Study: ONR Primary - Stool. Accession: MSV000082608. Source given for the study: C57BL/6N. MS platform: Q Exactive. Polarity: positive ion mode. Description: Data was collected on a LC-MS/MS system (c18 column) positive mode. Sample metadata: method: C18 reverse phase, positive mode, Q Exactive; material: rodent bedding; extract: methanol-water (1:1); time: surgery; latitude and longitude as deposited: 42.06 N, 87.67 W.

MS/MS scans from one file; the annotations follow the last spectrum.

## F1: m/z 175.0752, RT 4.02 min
{peak 175.075 I=1000 [precursor], peak 161.056 I=19, peak 160.052 I=394 [C10H8O2+•], peak 157.101 I=67, peak 147.117 I=37, peak 147.080 I=35 [C10H11O+ (CO lost)], peak 144.057 I=34, peak 143.049 I=93 [C10H7O+ (CH4O lost)], peak 133.101 I=81, peak 131.085 I=47 [C10H11+ (CO2 lost)], peak 129.070 I=47 [C10H9+ (CH2O2 lost)], peak 119.085 I=68 [C9H11+ (C2O2 lost)], peak 117.070 I=47 [C9H9+ (C2H2O2 lost)], peak 115.054 I=150 [C9H7+ (C2H4O2 lost)], peak 105.070 I=50 [C8H9+ (C3H2O2 lost)], peak 93.070 I=15, peak 91.054 I=77 [C7H7+ (C4H4O2 lost)], peak 81.070 I=17, peak 67.055 I=18 [C5H7+]}
## F2: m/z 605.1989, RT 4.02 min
{peak 605.198 I=380 [precursor], peak 583.611 I=67, peak 411.137 I=94, peak 410.133 I=1000 [C21H23NaO7+•], peak 392.124 I=104 [C21H21NaO6+•], peak 305.081 I=64 [C19H13O4+], peak 267.259 I=58, peak 218.035 I=61, peak 218.011 I=56, peak 177.054 I=134 [C10H9O3+], peak 147.044 I=269 [C9H7O2+], peak 137.059 I=524 [C8H9O2+], peak 59.974 I=49}
## F3: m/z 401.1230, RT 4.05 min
{peak 192.073 I=58, peak 191.070 I=1000 [C11H11O3+], peak 167.070 I=88 [C9H11O3+], peak 163.075 I=224 [C10H11O2+], peak 151.039 I=145 [C8H7O3+], peak 148.052 I=69, peak 131.049 I=203 [C9H7O+], peak 103.054 I=118 [C8H7+]}
## F4: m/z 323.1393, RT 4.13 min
{peak 263.069 I=93, peak 235.075 I=67 [C16H11O2+ (C3H8N2O lost)], peak 164.042 I=36, peak 163.039 I=1000 [C9H7O3+], peak 161.107 I=109 [C10H13N2+], peak 145.028 I=75 [C9H5O2+], peak 144.081 I=499 [C10H10N+]}
## F5: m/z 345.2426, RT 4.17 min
{peak 345.243 I=687 [precursor], peak 313.108 I=205, peak 299.237 I=96 [C21H31O+ (CH2O2 lost)], peak 291.234 I=65, peak 271.206 I=312 [C19H27O+ (C3H6O2 lost)], peak 109.065 I=940 [C7H9O+], peak 97.065 I=1000 [C6H9O+], peak 91.911 I=110}
## F6: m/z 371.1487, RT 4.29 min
{peak 371.148 I=151 [precursor], peak 353.138 I=47 [C21H21O5+ (H2O lost)], peak 340.127 I=122, peak 339.123 I=773 [C20H19O5+ (CH4O lost)], peak 321.110 I=42, peak 301.108 I=35, peak 261.091 I=46 [C18H13O2+], peak 217.086 I=187 [C13H13O3+], peak 192.078 I=137 [C11H12O3+•], peak 191.070 I=128 [C11H11O3+], peak 187.075 I=67 [C12H11O2+], peak 181.049 I=268 [C9H9O4+], peak 179.070 I=49 [C10H11O3+], peak 177.054 I=36, peak 175.074 I=51 [C11H11O2+], peak 167.071 I=123 [C9H11O3+], peak 160.051 I=44, peak 151.076 I=380 [C9H11O2+], peak 148.047 I=44, peak 147.044 I=1000 [C9H7O2+], peak 137.060 I=234 [C8H9O2+], peak 132.057 I=64, peak 131.049 I=50 [C9H7O+], peak 123.080 I=36, peak 119.049 I=615 [C8H7O+], peak 107.049 I=52 [C7H7O+], peak 105.033 I=59 [C7H5O+], peak 91.054 I=162 [C7H7+]}
## F7: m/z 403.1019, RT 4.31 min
{peak 403.102 I=528 [precursor], peak 373.090 I=40, peak 331.078 I=37, peak 330.072 I=335, peak 329.066 I=242 [C17H13O7+ (C3H6O2 lost)], peak 312.061 I=305, peak 300.057 I=64, peak 299.054 I=1000 [C16H11O6+], peak 284.068 I=164 [C16H12O5+•], peak 268.979 I=31, peak 256.072 I=152 [C15H12O4+•], peak 255.065 I=135 [C15H11O4+], peak 119.897 I=33}
## F8: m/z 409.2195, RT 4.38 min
{peak 409.219 I=1000 [precursor], peak 387.205 I=141, peak 369.195 I=224, peak 351.183 I=48, peak 349.199 I=263 [C18H30NaO5+ (C2H4O2 lost)], peak 344.735 I=26, peak 344.200 I=24, peak 301.177 I=171 [C17H26NaO3+], peak 269.105 I=78, peak 242.760 I=20, peak 217.159 I=200 [C15H21O+], peak 115.036 I=427 [C3H8NaO3+]}

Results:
F1 (175.0752): Composition C11H11O2+; not identified further. Confidence 1.00.
F2 (605.1989): Ion C31H34NaO11+, likely [M+Na]+ of C31H34O11; structure open.
F3 (401.1230): Ion C21H21O8+, likely [M+H]+ of C21H20O8; structure open.
F4 (323.1393): Ion C19H19N2O3+, likely [M+H]+ of C19H18N2O3; structure open. Confidence 0.97.
Ranked candidates for C19H18N2O3 [M+H]+: 0.24 O=C(C=Cc1ccc(O)c(O)c1)NCCc1c[nH]c2ccccc12; 0.08 O=C(C=Cc1ccc(O)c(O)c1)NCCc1cc2ccccc2[nH]1; 0.68 none of these
F5 (345.2426): Composition C22H33O3+; not identified further. Class: Steroids and steroid derivatives.
F6 (371.1487): Level 4: C21H23O6+.
F7 (403.1019): Ion C20H19O9+, likely [M+H]+ of C20H18O9; structure open. Confidence 0.98.
F8 (409.2195): Composition C20H34NaO7+; not identified further. Confidence 0.91.
